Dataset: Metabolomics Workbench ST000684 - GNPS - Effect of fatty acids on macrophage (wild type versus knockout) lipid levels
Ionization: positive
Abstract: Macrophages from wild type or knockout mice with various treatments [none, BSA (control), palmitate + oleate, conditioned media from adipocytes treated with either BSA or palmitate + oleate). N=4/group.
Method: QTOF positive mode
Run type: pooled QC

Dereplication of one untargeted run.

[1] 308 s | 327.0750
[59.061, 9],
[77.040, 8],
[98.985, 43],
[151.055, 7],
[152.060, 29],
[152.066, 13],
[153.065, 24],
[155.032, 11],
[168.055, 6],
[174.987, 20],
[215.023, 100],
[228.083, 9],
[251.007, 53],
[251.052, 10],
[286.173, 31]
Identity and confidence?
Unknown.

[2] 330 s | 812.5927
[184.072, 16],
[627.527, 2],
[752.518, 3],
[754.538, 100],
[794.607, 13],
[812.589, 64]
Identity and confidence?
Unassigned.

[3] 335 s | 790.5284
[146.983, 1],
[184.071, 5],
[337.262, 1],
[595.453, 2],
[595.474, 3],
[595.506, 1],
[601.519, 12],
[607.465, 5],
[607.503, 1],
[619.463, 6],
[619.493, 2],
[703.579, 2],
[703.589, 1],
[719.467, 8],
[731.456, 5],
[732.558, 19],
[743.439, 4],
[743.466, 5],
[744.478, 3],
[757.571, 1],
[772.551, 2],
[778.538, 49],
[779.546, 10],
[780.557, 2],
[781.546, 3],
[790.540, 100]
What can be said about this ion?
Not annotated.
